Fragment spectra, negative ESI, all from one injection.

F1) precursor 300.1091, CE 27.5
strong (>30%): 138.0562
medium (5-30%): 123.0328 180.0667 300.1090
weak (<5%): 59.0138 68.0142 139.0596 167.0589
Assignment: Composition C13H18NO7-; not identified further.
Peaks: 138.0562 C7H8NO2-; 180.0667 C9H10NO3-; 300.1090 C13H18NO7- (precursor)

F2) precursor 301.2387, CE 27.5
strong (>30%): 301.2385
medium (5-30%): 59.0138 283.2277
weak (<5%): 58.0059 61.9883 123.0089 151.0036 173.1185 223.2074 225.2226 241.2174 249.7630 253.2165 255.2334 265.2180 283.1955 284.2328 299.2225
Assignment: Composition C17H33O4-; not identified further. Class: Fatty Acyls.
Peaks: 59.0138 C2H3O2-; 173.1185 C9H17O3-; 223.2074 C15H27O- loss of C2H6O3; 225.2226 C15H29O- loss of C2H4O3; 241.2174 C15H29O2- loss of C2H4O2; 255.2334 C16H31O2- loss of CH2O2; 265.2180 C17H29O2- loss of 2 H2O; 283.2277 C17H31O3- loss of H2O; 301.2385 C17H33O4- (precursor)

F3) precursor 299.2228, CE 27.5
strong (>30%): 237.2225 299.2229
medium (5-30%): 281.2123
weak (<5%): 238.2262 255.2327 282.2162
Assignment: Composition C17H31O4-; not identified further. Class: Fatty Acyls.
Peaks: 237.2225 C16H29O- loss of CH2O3; 281.2123 C17H29O3- loss of H2O; 299.2229 C17H31O4- (precursor)

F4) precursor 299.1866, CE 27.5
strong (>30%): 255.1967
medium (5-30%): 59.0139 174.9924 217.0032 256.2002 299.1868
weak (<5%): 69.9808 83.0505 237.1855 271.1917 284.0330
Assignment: Composition C16H27O5-; not identified further.
Peaks: 59.0139 C2H3O2-; 255.1967 C15H27O3- loss of CO2; 299.1868 C16H27O5- (precursor)

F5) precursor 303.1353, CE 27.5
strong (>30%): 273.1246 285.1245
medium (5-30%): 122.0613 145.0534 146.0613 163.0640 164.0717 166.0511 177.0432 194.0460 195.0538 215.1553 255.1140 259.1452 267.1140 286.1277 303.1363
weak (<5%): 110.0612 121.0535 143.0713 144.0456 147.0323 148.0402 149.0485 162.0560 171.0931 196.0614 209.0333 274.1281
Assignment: Likely formula C16H20N2O4 ([M-H]-, ion C16H19N2O4-).
Peaks: 122.0613 C7H8NO-; 145.0534 C9H7NO-•; 146.0613 C9H8NO-; 163.0640 C9H9NO2-•; 164.0717 C9H10NO2-; 166.0511 C8H8NO3-; 194.0460 C9H8NO4-; 195.0538 C9H9NO4-•; 196.0614 C9H10NO4-; 215.1553 C14H19N2- loss of C2O4; 255.1140 C15H15N2O2- loss of CH4O2; 259.1452 C15H19N2O2- loss of CO2; 267.1140 C16H15N2O2- loss of 2 H2O; 273.1246 C15H17N2O3- loss of CH2O; 285.1245 C16H17N2O3- loss of H2O; 303.1363 C16H19N2O4- (precursor)

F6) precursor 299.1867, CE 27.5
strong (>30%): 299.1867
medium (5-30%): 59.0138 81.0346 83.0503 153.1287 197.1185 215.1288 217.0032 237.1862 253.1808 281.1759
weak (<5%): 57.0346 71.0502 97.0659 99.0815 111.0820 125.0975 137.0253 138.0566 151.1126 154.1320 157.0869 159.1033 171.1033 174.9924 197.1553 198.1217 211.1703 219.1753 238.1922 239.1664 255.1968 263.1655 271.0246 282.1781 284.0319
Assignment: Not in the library, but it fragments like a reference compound (O=C(O)CCCCCCCCCCC(=O)CCCCC(=O)O) offset by -14.0157 = -CH2. Ion C16H27O5-, neutral C16H28O5. The scaffold is a hypothesis. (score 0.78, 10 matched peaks).
Peaks: 81.0346 C5H5O-; 83.0503 C5H7O-; 153.1287 C10H17O-; 197.1185 C11H17O3-; 215.1288 C11H19O4- loss of C5H8O; 219.1753 C15H23O- loss of CH4O4; 237.1862 C15H25O2- loss of CH2O3; 255.1968 C15H27O3- loss of CO2; 263.1655 C16H23O3- loss of 2 H2O; 281.1759 C16H25O4- loss of H2O; 299.1867 C16H27O5- (precursor)

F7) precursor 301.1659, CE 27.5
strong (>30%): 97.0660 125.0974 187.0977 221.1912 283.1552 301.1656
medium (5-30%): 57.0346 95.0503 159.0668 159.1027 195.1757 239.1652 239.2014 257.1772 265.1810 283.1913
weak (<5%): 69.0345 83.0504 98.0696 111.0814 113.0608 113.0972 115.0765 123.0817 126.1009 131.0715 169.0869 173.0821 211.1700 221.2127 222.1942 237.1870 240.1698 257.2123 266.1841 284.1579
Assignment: Likely formula C15H26O6 ([M-H]-, ion C15H25O6-).
Candidates for C15H26O6 [M-H]-, with the chance of each: O=C(O)CCCCCCCC(=O)OCCCCCC(=O)O (in silico), p=12%; other, p=88%
Peaks: 57.0346 C3H5O-; 95.0503 C6H7O-; 97.0660 C6H9O-; 111.0814 C7H11O-; 113.0972 C7H13O-; 115.0765 C6H11O2-; 123.0817 C8H11O-; 125.0974 C8H13O-; 131.0715 C6H11O3-; 159.0668 C7H11O4-; 159.1027 C8H15O3-; 187.0977 C9H15O4-; 195.1757 C13H23O-; 239.1652 C14H23O3- loss of CH2O3; 257.1772 C14H25O4- loss of CO2; 283.1552 C15H23O5- loss of H2O; 301.1656 C15H25O6- (precursor)

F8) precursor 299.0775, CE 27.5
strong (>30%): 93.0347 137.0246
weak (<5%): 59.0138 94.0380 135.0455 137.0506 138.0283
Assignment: Likely formula C13H16O8 ([M-H]-, ion C13H15O8-). Class: Organooxygen compounds.
Candidates for C13H16O8 [M-H]-, with the chance of each: Benzoic acid + 1O, O-Hex, O=C(O)c1ccc(OC2OC(CO)C(O)C(O)C2O)cc1, p=15%; other, p=85%
Peaks: 93.0347 C6H5O-; 137.0246 C7H5O3-

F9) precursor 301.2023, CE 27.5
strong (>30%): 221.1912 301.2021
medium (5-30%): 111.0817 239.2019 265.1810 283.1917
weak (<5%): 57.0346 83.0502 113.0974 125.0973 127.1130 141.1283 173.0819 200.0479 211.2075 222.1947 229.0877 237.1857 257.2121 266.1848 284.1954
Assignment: Composition C16H29O5-; not identified further. Class: Fatty Acyls.
Peaks: 57.0346 C3H5O-; 111.0817 C7H11O-; 127.1130 C8H15O-; 173.0819 C8H13O4-; 221.1912 C15H25O- loss of CH4O4; 237.1857 C15H25O2- loss of CH2O2 + H2O; 239.2019 C15H27O2- loss of CH2O3; 257.2121 C15H29O3- loss of CO2; 265.1810 C16H25O3- loss of 2 H2O; 283.1917 C16H27O4- loss of H2O; 301.2021 C16H29O5- (precursor)

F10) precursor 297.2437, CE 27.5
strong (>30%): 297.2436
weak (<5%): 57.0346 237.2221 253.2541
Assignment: Composition C18H33O3-; not identified further.
Peaks: 57.0346 C3H5O-; 237.2221 C16H29O- loss of C2H4O2; 253.2541 C17H33O- loss of CO2; 297.2436 C18H33O3- (precursor)

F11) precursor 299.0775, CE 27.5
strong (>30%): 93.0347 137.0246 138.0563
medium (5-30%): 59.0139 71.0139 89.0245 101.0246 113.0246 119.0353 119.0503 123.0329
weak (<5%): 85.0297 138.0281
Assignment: Likely formula C13H16O8 ([M-H]-, ion C13H15O8-). Class: Organooxygen compounds.
Candidates for C13H16O8 [M-H]-, with the chance of each: Benzoic acid + 1O, O-Hex, O=C(O)c1ccc(OC2OC(CO)C(O)C(O)C2O)cc1, p=15%; other, p=85%
Peaks: 59.0139 C2H3O2-; 71.0139 C3H3O2-; 89.0245 C3H5O3-; 93.0347 C6H5O-; 101.0246 C4H5O3-; 113.0246 C5H5O3-; 119.0353 C4H7O4-; 119.0503 C8H7O-; 137.0246 C7H5O3-

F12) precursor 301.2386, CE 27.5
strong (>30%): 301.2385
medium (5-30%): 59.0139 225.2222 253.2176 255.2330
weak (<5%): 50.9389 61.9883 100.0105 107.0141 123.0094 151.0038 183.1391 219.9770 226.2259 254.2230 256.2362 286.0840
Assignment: Composition C17H33O4-; not identified further.
Peaks: 59.0139 C2H3O2-; 183.1391 C11H19O2-; 225.2222 C15H29O- loss of C2H4O3; 253.2176 C16H29O2- loss of CH4O2; 255.2330 C16H31O2- loss of CH2O2; 301.2385 C17H33O4- (precursor)

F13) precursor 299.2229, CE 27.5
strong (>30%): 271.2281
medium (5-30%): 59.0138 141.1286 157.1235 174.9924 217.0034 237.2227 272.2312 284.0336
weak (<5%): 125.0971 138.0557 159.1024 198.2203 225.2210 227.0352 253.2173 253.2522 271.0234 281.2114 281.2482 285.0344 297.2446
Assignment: Composition C17H31O4-; not identified further.
Peaks: 59.0138 C2H3O2-; 141.1286 C9H17O-; 157.1235 C9H17O2-; 237.2227 C16H29O- loss of CH2O3; 253.2173 C16H29O2- loss of CH2O2; 271.2281 C16H31O3- loss of CO

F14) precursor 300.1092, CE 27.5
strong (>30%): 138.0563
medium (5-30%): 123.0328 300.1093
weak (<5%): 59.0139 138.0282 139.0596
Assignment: Composition C13H18NO7-; not identified further.
Peaks: 123.0328 C6H5NO2-•; 138.0563 C7H8NO2-; 300.1093 C13H18NO7- (precursor)

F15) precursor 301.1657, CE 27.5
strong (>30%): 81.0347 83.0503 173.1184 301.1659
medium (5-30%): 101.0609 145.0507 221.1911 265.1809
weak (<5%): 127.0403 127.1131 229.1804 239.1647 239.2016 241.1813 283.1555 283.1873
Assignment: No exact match. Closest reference: Mono(2-ethyl-5-carboxypentyl) adipate, CCC(CCCC(=O)O)COC(=O)CCCCC(=O)O ([M-H]- 287.1500), shifted by +14.0157 (+CH2). Likely C15H26O6, observed as [M-H]-. Reads as one more CH2 (methylated form or homolog). The scaffold is a hypothesis. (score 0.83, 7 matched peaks).
Peaks: 81.0347 C5H5O-; 83.0503 C5H7O-; 101.0609 C5H9O2-; 127.0403 C6H7O3-; 127.1131 C8H15O-; 145.0507 C6H9O4-; 173.1184 C9H17O3-; 301.1659 C15H25O6- (precursor)

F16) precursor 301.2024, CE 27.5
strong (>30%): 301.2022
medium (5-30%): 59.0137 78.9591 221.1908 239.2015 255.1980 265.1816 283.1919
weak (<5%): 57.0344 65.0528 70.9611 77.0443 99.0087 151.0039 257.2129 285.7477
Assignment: Composition C16H29O5-; not identified further.
Peaks: 57.0344 C3H5O-; 59.0137 C2H3O2-; 99.0087 C4H3O3-; 221.1908 C15H25O- loss of CH4O4; 239.2015 C15H27O2- loss of CH2O3; 255.1980 C15H27O3- loss of CH2O2; 257.2129 C15H29O3- loss of CO2; 265.1816 C16H25O3- loss of 2 H2O; 283.1919 C16H27O4- loss of H2O; 301.2022 C16H29O5- (precursor)

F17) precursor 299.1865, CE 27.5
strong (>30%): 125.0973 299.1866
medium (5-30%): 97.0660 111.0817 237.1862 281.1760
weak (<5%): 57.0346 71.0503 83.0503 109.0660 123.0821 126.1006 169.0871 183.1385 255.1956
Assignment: Composition C16H27O5-; not identified further. Class: Fatty Acyls.
Peaks: 57.0346 C3H5O-; 83.0503 C5H7O-; 97.0660 C6H9O-; 111.0817 C7H11O-; 123.0821 C8H11O-; 125.0973 C8H13O-; 237.1862 C15H25O2- loss of CH2O3; 281.1760 C16H25O4- loss of H2O; 299.1866 C16H27O5- (precursor)

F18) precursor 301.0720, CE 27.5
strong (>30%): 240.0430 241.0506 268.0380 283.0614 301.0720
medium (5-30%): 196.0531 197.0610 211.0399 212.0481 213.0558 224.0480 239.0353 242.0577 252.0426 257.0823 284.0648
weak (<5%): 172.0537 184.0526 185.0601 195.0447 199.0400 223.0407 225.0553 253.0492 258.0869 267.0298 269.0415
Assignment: Composition C16H13O6-; not identified further.
Peaks: 197.0610 C13H9O2-; 199.0400 C12H7O3-; 211.0399 C13H7O3- loss of C3H6O3; 212.0481 C13H8O3-•; 213.0558 C13H9O3- loss of C3H4O3; 224.0480 C14H8O3-•; 225.0553 C14H9O3- loss of C2H4O3; 240.0430 C14H8O4-•; 241.0506 C14H9O4- loss of C2H4O2; 257.0823 C15H13O4- loss of CO2; 268.0380 C15H8O5-•; 283.0614 C16H11O5- loss of H2O; 301.0720 C16H13O6- (precursor)

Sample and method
Organism listed for the study: Ilex latifolia
MS platform: Q Exactive
Title: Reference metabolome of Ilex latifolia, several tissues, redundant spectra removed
